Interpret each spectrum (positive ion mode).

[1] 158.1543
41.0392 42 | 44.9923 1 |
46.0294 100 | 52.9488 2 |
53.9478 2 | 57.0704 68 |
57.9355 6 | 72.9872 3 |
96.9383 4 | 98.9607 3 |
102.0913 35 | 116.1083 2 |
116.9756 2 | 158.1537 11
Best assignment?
Ion C9H20NO+, likely [M+H]+ of C9H19NO; structure open. Estimated probability 0.99.
Peak formulas, by exact mass: 41.0392 C3H5+; 46.0294 CH4NO+; 57.0704 C4H9+; 102.0913 C5H12NO+ (C4H8 lost); 158.1537 precursor

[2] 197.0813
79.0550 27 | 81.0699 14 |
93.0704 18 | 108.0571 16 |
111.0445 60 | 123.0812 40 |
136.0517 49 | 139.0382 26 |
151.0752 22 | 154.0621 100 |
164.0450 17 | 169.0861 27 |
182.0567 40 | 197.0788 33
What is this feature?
Ion C10H13O4+, likely [M+H]+ of C10H12O4; structure open. Estimated probability 0.97.
Chance of each structure for C10H12O4 [M+H]+: 2,6-dimethoxy-3,5-dimethylcyclohexa-2,5-diene-1,4-dione, COC1=C(C)C(=O)C(C)=C(OC)C1=O (0.07); 4,5-dimethoxy-3,6-dimethylcyclohexa-3,5-diene-1,2-dione, COC1=C(C)C(=O)C(=O)C(C)=C1OC (0.04); not listed (0.89)
Peak formulas, by exact mass: 79.0550 C6H7+; 81.0699 C6H9+; 93.0704 C7H9+; 108.0571 C7H8O+•; 111.0445 C6H7O2+ (C4H6O2 lost); 123.0812 C8H11O+ (C2H2O3 lost); 136.0517 C8H8O2+•; 139.0382 C7H7O3+ (C3H6O lost); 151.0752 C9H11O2+ (CH2O2 lost); 154.0621 C8H10O3+•; 169.0861 C9H13O3+ (CO lost); 182.0567 C9H10O4+•; 197.0788 precursor

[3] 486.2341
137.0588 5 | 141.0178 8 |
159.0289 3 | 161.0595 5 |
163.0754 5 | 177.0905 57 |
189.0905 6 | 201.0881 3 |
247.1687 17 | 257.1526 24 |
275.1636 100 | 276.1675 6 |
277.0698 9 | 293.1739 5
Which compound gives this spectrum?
Ion C23H36NO10+, likely [M+NH4]+ of C23H32O10; structure open. Estimated probability 0.97.
Peak formulas, by exact mass: 137.0588 C8H9O2+; 141.0178 C6H5O4+; 161.0595 C10H9O2+; 163.0754 C10H11O2+; 177.0905 C11H13O2+; 189.0905 C12H13O2+; 247.1687 C16H23O2+; 257.1526 C17H21O2+; 275.1636 C17H23O3+; 293.1739 C17H25O4+

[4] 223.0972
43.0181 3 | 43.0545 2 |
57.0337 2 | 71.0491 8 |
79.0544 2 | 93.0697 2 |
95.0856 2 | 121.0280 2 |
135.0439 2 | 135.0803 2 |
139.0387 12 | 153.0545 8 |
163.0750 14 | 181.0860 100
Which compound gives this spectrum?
Composition C12H15O4+; not identified further. Class: Fatty Acyls. Estimated probability 1.00.
Peak formulas, by exact mass: 71.0491 C4H7O+; 139.0387 C7H7O3+ (C5H8O lost); 153.0545 C8H9O3+ (C4H6O lost); 163.0750 C10H11O2+ (C2H4O2 lost); 181.0860 C10H13O3+ (C2H2O lost)

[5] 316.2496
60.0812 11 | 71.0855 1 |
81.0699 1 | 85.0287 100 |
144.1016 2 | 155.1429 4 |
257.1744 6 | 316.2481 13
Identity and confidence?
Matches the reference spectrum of CAR 10:0: C17H33NO4, ion [M+H]+. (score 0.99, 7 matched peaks).
Peak formulas, by exact mass: 60.0812 C3H10N+; 71.0855 C5H11+; 81.0699 C6H9+; 85.0287 C4H5O2+; 144.1016 C7H14NO2+; 155.1429 C10H19O+; 257.1744 C14H25O4+ (C3H9N lost); 316.2481 precursor

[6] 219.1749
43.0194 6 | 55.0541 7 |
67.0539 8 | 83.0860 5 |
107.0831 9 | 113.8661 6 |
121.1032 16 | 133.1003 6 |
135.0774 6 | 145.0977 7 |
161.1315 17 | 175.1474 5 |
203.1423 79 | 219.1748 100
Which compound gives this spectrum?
Composition C15H23O+; not identified further. Estimated probability 1.00.
Peak formulas, by exact mass: 55.0541 C4H7+; 67.0539 C5H7+; 83.0860 C6H11+; 133.1003 C10H13+ (C5H10O lost); 161.1315 C12H17+ (C3H6O lost); 175.1474 C13H19+ (C2H4O lost); 203.1423 C14H19O+ (CH4 lost); 219.1748 precursor

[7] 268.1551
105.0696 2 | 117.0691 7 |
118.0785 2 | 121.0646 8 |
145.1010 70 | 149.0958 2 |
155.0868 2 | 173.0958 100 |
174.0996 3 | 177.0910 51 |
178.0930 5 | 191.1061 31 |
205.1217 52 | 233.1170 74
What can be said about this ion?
Ion C14H22NO4+, likely [M+NH4]+ of C14H18O4; structure open. Estimated probability 0.97.
Chance of each structure for C14H18O4 [M+NH4]+: COC(=O)C(C)c1ccc(CC(C)C(=O)O)cc1 (in silico) (0.17); not listed (0.83)
Peak formulas, by exact mass: 117.0691 C9H9+; 121.0646 C8H9O+; 145.1010 C11H13+; 173.0958 C12H13O+ (C2H9NO3 lost); 177.0910 C11H13O2+ (C3H9NO2 lost); 191.1061 C12H15O2+ (C2H7NO2 lost); 205.1217 C13H17O2+ (CH5NO2 lost); 233.1170 C14H17O3+ (H2O + NH3 lost)

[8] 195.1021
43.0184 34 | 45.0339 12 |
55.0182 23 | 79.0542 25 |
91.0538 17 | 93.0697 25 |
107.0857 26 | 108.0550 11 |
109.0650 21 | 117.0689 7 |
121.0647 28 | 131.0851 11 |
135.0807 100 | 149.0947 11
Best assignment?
Composition C11H15O3+; not identified further. Estimated probability 1.00.
Peak formulas, by exact mass: 43.0184 C2H3O+; 45.0339 C2H5O+; 55.0182 C3H3O+; 79.0542 C6H7+; 91.0538 C7H7+; 93.0697 C7H9+; 107.0857 C8H11+ (C3H4O3 lost); 109.0650 C7H9O+ (C4H6O2 lost); 117.0689 C9H9+ (C2H6O3 lost); 121.0647 C8H9O+ (C3H6O2 lost); 131.0851 C10H11+ (CH2O2 + H2O lost); 135.0807 C9H11O+ (C2H4O2 lost)

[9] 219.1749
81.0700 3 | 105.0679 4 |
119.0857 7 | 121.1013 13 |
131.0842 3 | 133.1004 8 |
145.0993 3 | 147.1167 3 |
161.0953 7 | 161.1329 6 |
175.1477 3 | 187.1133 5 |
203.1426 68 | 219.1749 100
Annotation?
Composition C15H23O+; not identified further. Class: Benzene and substituted derivatives. Estimated probability 1.00.
Peak formulas, by exact mass: 81.0700 C6H9+; 119.0857 C9H11+; 121.1013 C9H13+ (C6H10O lost); 133.1004 C10H13+ (C5H10O lost); 147.1167 C11H15+ (C4H8O lost); 161.0953 C11H13O+ (C4H10 lost); 161.1329 C12H17+ (C3H6O lost); 175.1477 C13H19+ (C2H4O lost); 203.1426 C14H19O+ (CH4 lost); 219.1749 precursor

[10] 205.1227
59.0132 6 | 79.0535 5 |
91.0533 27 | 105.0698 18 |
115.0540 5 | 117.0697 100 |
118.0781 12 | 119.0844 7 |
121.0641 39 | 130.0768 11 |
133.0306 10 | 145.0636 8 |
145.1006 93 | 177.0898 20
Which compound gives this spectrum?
Composition C13H17O2+; not identified further. Estimated probability 0.99.
Peak formulas, by exact mass: 59.0132 C2H3O2+; 79.0535 C6H7+; 91.0533 C7H7+; 105.0698 C8H9+; 115.0540 C9H7+ (C4H10O2 lost); 117.0697 C9H9+ (C4H8O2 lost); 118.0781 C9H10+•; 121.0641 C8H9O+ (C5H8O lost); 130.0768 C10H10+•; 145.1006 C11H13+ (C2H4O2 lost)

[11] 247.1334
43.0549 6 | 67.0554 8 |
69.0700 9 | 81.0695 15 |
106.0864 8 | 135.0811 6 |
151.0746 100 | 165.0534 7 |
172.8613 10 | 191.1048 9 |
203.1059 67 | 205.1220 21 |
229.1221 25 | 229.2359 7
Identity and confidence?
Composition C15H19O3+; not identified further. Estimated probability 1.00.
Chance of each structure for C15H20O4 [M+H-H2O]+: Gamma-CEHC, Cc1c(O)cc2c(c1C)OC(C)(CCC(=O)O)CC2 (0.36); Cc1cc2c(c(C)c1O)CCC(C)(CCC(=O)O)O2 (0.08); Cc1cc(O)c(C)c2c1OC(C)(CCC(=O)O)CC2 (0.06); not listed (0.50)
Peak formulas, by exact mass: 43.0549 C3H7+; 69.0700 C5H9+; 81.0695 C6H9+; 135.0811 C9H11O+; 151.0746 C9H11O2+ (C6H8O lost); 203.1059 C13H15O2+ (C2H4O lost); 205.1220 C13H17O2+ (C2H2O lost); 229.1221 C15H17O2+ (H2O lost)

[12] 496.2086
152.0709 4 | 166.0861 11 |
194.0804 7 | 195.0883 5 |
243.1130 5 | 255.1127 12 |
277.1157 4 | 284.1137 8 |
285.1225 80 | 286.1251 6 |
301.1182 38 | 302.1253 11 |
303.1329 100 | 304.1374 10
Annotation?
Not annotated.

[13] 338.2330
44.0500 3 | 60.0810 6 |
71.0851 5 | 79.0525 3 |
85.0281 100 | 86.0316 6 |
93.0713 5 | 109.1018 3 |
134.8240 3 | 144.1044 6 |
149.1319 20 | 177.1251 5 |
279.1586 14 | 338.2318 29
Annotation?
acylcarnitine; CAR 12:3; C19H31NO4; [M+H]+.
Peak formulas, by exact mass: 60.0810 C3H10N+; 71.0851 C5H11+; 85.0281 C4H5O2+; 149.1319 C11H17+; 279.1586 C16H23O4+ (C3H9N lost); 338.2318 precursor

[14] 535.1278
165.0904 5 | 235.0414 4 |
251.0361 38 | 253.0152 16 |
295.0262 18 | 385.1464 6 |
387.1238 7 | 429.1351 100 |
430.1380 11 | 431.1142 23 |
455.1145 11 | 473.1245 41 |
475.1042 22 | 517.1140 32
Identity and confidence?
Level 4: C19H17F2N10O7+.
Peak formulas, by exact mass: 165.0904 C10H13O2+; 385.1464 C15H17N10O3+; 387.1238 C15H13F2N10O+; 429.1351 C17H15F2N10O2+; 455.1145 C18H13F2N10O3+ (CH4O4 lost); 473.1245 C18H15F2N10O4+ (CH2O3 lost); 517.1140 C19H15F2N10O6+ (H2O lost)

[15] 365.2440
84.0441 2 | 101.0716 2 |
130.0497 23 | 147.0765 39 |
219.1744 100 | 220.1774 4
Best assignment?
Ion C20H33N2O4+, likely [M+H]+ of C20H32N2O4; structure open. Class: Carboxylic acids and derivatives. Estimated probability 0.99.
Chance of each structure for C20H32N2O4 [M+H]+: CC(C)(C)c1cc(CNC(CCC(N)=O)C(=O)O)cc(C(C)(C)C)c1O (in silico) (0.22); not listed (0.78)
Peak formulas, by exact mass: 130.0497 C5H8NO3+; 147.0765 C5H11N2O3+; 219.1744 C15H23O+

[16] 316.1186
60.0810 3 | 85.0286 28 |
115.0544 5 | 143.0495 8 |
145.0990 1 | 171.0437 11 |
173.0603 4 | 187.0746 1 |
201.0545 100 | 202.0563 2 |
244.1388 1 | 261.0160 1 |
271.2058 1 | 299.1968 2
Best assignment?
Composition C17H18NO5+; not identified further. Estimated probability 1.00.
Peak formulas, by exact mass: 85.0286 C4H5O2+; 115.0544 C9H7+; 143.0495 C10H7O+; 171.0437 C11H7O2+; 173.0603 C11H9O2+; 201.0545 C12H9O3+

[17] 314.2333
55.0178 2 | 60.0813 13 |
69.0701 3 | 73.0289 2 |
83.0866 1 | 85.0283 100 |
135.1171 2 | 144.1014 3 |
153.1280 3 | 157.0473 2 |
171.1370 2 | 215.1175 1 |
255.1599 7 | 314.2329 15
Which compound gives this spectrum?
acylcarnitine; CAR 10:1; C17H31NO4; [M+H]+.
Peak formulas, by exact mass: 60.0813 C3H10N+; 85.0283 C4H5O2+; 314.2329 precursor

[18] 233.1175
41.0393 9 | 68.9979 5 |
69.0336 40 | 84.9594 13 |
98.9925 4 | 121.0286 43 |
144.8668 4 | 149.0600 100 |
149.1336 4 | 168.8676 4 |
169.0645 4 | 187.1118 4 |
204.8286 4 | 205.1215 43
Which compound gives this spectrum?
Composition C14H17O3+; not identified further. Estimated probability 1.00.
Peak formulas, by exact mass: 41.0393 C3H5+; 68.9979 C3HO2+; 69.0336 C4H5O+; 121.0286 C7H5O2+; 149.0600 C9H9O2+ (C5H8O lost); 169.0645 C12H9O+ (C2H8O2 lost); 205.1215 C13H17O2+ (CO lost)

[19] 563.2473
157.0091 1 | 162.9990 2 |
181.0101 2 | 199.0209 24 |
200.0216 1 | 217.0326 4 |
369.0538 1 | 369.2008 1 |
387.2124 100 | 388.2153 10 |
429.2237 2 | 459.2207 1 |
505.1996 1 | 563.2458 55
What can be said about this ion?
Ion C27H40NaO11+, likely [M+Na]+ of C27H40O11; structure open. Estimated probability 0.98.
Chance of each structure for C27H40O11 [M+Na]+: Tetrahydroaldosterone-3-glucuronide, CC12CCC(OC3OC(C(=O)O)C(O)C(O)C3O)CC1CCC1C2C2CC3(C(O)O2)C(C(=O)CO)CCC13 (0.17); CC12CCC(O)CC1CCC1C2C(=O)CC2(C)C1CCC2(O)C(=O)COC1OC(C(=O)O)C(O)C(O)C1O (0.12); not listed (0.71)
Peak formulas, by exact mass: 199.0209 C6H8NaO6+; 387.2124 C21H32NaO5+; 563.2458 precursor

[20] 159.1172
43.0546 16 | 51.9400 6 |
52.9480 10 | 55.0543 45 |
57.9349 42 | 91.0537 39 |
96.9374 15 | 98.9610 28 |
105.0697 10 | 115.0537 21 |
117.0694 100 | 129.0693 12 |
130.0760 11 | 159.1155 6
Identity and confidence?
Composition C12H15+; not identified further. Estimated probability 0.99.
Peak formulas, by exact mass: 43.0546 C3H7+; 55.0543 C4H7+; 91.0537 C7H7+ (C5H8 lost); 105.0697 C8H9+ (C4H6 lost); 115.0537 C9H7+ (C3H8 lost); 117.0694 C9H9+ (C3H6 lost); 129.0693 C10H9+ (C2H6 lost); 159.1155 precursor

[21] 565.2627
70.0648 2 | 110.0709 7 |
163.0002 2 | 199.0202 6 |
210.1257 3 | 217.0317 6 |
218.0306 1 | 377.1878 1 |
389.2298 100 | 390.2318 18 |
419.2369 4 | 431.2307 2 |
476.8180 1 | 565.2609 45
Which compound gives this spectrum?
Ion C27H42NaO11+, likely [M+Na]+ of C27H42O11; structure open. Class: Steroids and steroid derivatives. Estimated probability 0.97.
Chance of each structure for C27H42O11 [M+Na]+: Cortolone-3-glucuronide, CC12CC(OC3OC(C(=O)O)C(O)C(O)C3O)CCC1CCC1C2C(=O)CC2(C)C1CCC2(O)C(O)CO (0.21); CC12CCC(O)CC1CCC1C2C(O)CC2(C)C1CCC2(O)C(=O)COC1OC(C(=O)O)C(O)C(O)C1O (0.11); CC12CCC(OC3OC(C(=O)O)C(O)C(O)C3O)CC1CCC1C2C(O)CC2(C)C1CCC2(O)C(=O)CO (0.08); CC12CC(=O)C(OC3OC(C(=O)O)C(O)C(O)C3O)CC1CCC1C2C(O)CC2(C)C1CCC2(O)CCO (0.05); not listed (0.55)
Peak formulas, by exact mass: 199.0202 C6H8NaO6+; 217.0317 C6H10NaO7+; 389.2298 C21H34NaO5+; 565.2609 precursor

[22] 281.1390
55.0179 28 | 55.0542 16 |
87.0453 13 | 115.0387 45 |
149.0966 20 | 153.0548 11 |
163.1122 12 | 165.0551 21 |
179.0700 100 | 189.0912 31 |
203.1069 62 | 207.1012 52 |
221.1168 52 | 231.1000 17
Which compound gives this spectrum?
Composition C15H21O5+; not identified further. Estimated probability 0.99.
Peak formulas, by exact mass: 55.0179 C3H3O+; 55.0542 C4H7+; 115.0387 C5H7O3+; 149.0966 C10H13O+; 153.0548 C8H9O3+; 163.1122 C11H15O+; 165.0551 C9H9O3+; 179.0700 C10H11O3+; 189.0912 C12H13O2+ (C3H8O3 lost); 203.1069 C13H15O2+ (C2H6O3 lost); 207.1012 C12H15O3+ (C3H6O2 lost); 221.1168 C13H17O3+ (C2H4O2 lost)

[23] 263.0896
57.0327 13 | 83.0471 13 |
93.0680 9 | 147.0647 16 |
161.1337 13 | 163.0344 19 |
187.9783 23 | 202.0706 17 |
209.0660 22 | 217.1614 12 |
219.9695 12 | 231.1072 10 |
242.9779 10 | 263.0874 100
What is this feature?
Unknown.

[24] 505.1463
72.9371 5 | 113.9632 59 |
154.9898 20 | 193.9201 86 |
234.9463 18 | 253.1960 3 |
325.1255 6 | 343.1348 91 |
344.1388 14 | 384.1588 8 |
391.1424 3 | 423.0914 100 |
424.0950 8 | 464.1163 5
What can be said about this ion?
No confident match or formula.

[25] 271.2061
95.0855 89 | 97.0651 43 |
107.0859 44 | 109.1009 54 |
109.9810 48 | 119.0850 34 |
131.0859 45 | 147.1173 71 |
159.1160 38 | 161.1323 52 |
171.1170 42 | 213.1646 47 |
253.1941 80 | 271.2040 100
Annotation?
Composition C19H27O+; not identified further. Class: Steroids and steroid derivatives. Estimated probability 1.00.
Peak formulas, by exact mass: 95.0855 C7H11+; 97.0651 C6H9O+; 107.0859 C8H11+; 109.1009 C8H13+; 119.0850 C9H11+; 131.0859 C10H11+; 147.1173 C11H15+; 159.1160 C12H15+; 161.1323 C12H17+; 171.1170 C13H15+; 253.1941 C19H25+ (H2O lost); 271.2040 precursor

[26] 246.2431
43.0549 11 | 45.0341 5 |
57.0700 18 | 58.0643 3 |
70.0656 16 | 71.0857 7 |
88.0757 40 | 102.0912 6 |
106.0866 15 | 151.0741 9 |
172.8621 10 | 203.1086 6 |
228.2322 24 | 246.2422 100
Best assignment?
Composition C14H32NO2+; not identified further. Estimated probability 0.97.
Chance of each structure: 2-[decyl(2-hydroxyethyl)amino]ethanol, CCCCCCCCCCN(CCO)CCO as [M+H]+ (0.35); Myristic acid, CCCCCCCCCCCCCC(=O)O as [M+NH4]+ (0.10); not listed (0.55)
Peak formulas, by exact mass: 43.0549 C3H7+; 45.0341 C2H5O+; 57.0700 C4H9+; 58.0643 C3H8N+; 70.0656 C4H8N+; 71.0857 C5H11+; 88.0757 C4H10NO+; 102.0912 C5H12NO+; 106.0866 C4H12NO2+; 228.2322 C14H30NO+ (H2O lost); 246.2422 precursor

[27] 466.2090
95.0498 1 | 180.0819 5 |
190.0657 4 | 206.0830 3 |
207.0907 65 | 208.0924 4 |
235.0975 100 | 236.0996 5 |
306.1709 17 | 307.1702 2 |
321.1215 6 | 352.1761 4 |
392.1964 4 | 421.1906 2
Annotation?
Ion C24H28N5O5+, likely [M+H]+ of C24H27N5O5; structure open. Class: Carboxylic acids and derivatives. Estimated probability 0.97.
Chance of each structure for C24H27N5O5 [M+H]+: CC(C)C(C(=O)O)N(Cc1ccc(-c2ccccc2-c2nn[nH]n2)cc1)C(=O)CCCC(=O)O (in silico) (0.22); not listed (0.78)
Peak formulas, by exact mass: 190.0657 C14H8N+; 207.0907 C14H11N2+; 235.0975 C14H11N4+; 306.1709 C18H20N5+

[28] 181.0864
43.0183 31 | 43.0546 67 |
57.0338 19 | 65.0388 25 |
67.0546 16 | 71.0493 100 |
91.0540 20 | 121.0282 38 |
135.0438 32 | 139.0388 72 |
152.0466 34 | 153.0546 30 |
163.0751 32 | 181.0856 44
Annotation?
Ion C10H13O3+, likely [M+H]+ of C10H12O3; structure open. Estimated probability 0.78.
Peak formulas, by exact mass: 43.0183 C2H3O+; 43.0546 C3H7+; 57.0338 C3H5O+; 65.0388 C5H5+; 67.0546 C5H7+; 71.0493 C4H7O+; 91.0540 C7H7+ (C3H6O3 lost); 121.0282 C7H5O2+ (C3H8O lost); 135.0438 C8H7O2+ (C2H6O lost); 139.0388 C7H7O3+ (C3H6 lost); 152.0466 C8H8O3+•; 153.0546 C8H9O3+ (C2H4 lost); 163.0751 C10H11O2+ (H2O lost); 181.0856 precursor

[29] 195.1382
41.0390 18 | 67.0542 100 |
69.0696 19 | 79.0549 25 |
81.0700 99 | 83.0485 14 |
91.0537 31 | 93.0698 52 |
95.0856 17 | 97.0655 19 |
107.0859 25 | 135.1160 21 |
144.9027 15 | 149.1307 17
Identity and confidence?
Composition C12H19O2+; not identified further. Estimated probability 1.00.
Peak formulas, by exact mass: 41.0390 C3H5+; 67.0542 C5H7+; 69.0696 C5H9+; 79.0549 C6H7+; 81.0700 C6H9+; 83.0485 C5H7O+; 91.0537 C7H7+; 93.0698 C7H9+; 95.0856 C7H11+; 97.0655 C6H9O+ (C6H10O lost); 107.0859 C8H11+ (C4H8O2 lost); 135.1160 C10H15+ (C2H4O2 lost)

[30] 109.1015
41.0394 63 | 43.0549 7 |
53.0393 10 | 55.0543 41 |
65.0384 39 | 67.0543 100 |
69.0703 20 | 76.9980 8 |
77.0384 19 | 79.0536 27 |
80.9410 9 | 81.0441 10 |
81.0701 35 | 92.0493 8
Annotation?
Composition C8H13+; not identified further. Estimated probability 0.99.
Peak formulas, by exact mass: 41.0394 C3H5+ (C5H8 lost); 43.0549 C3H7+ (C5H6 lost); 53.0393 C4H5+ (C4H8 lost); 55.0543 C4H7+ (C4H6 lost); 65.0384 C5H5+ (C3H8 lost); 67.0543 C5H7+ (C3H6 lost); 69.0703 C5H9+ (C3H4 lost); 79.0536 C6H7+ (C2H6 lost); 81.0701 C6H9+ (C2H4 lost)

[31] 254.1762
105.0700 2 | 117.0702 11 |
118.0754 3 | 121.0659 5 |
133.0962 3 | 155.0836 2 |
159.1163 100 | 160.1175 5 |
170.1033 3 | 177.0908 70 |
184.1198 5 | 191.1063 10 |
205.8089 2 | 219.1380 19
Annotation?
Ion C14H24NO3+, likely [M+NH4]+ of C14H20O3; structure open. Class: Prenol lipids. Estimated probability 0.95.
Peak formulas, by exact mass: 117.0702 C9H9+; 159.1163 C12H15+ (C2H9NO3 lost); 177.0908 C11H13O2+ (C3H11NO lost); 191.1063 C12H15O2+ (C2H9NO lost); 219.1380 C14H19O2+ (H2O + NH3 lost)

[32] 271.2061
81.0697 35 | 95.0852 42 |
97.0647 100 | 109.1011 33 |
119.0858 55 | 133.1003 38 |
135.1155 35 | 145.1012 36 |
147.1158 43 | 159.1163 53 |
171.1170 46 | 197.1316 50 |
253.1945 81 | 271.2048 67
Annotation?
Composition C19H27O+; not identified further. Class: Steroids and steroid derivatives. Estimated probability 1.00.
Chance of each structure: CC12CCC3C(C=CC4=CCCCC43C)C1CCC2=O as [M+H]+ (0.25); Dehydroepiandrosterone, CC12CCC3C(CC=C4CC(O)CCC43C)C1CCC2=O as [M+H-H2O]+ (0.10); CC12CCC3C(C(O)C=C4CCCCC43C)C1CCC2=O as [M+H-H2O]+ (0.04); not listed (0.61)
Peak formulas, by exact mass: 81.0697 C6H9+; 95.0852 C7H11+; 97.0647 C6H9O+; 109.1011 C8H13+; 119.0858 C9H11+; 133.1003 C10H13+; 145.1012 C11H13+; 147.1158 C11H15+; 159.1163 C12H15+; 171.1170 C13H15+; 197.1316 C15H17+ (C4H10O lost); 253.1945 C19H25+ (H2O lost); 271.2048 precursor

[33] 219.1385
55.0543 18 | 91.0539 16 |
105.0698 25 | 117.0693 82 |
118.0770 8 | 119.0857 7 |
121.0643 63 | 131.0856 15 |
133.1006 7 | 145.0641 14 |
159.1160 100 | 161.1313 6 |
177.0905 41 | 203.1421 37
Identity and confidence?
Composition C14H19O2+; not identified further. Estimated probability 1.00.
Peak formulas, by exact mass: 55.0543 C4H7+; 91.0539 C7H7+; 105.0698 C8H9+; 117.0693 C9H9+; 119.0857 C9H11+; 121.0643 C8H9O+ (C6H10O lost); 131.0856 C10H11+ (C4H8O2 lost); 133.1006 C10H13+ (C4H6O2 lost); 145.0641 C10H9O+ (C4H10O lost); 159.1160 C12H15+ (C2H4O2 lost); 161.1313 C12H17+ (C2H2O2 lost); 177.0905 C11H13O2+ (C3H6 lost)

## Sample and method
Sample origin: Homo sapiens
MS platform: 6545 Q-TOF LC/MS
Dose: 30 uL injection
Title: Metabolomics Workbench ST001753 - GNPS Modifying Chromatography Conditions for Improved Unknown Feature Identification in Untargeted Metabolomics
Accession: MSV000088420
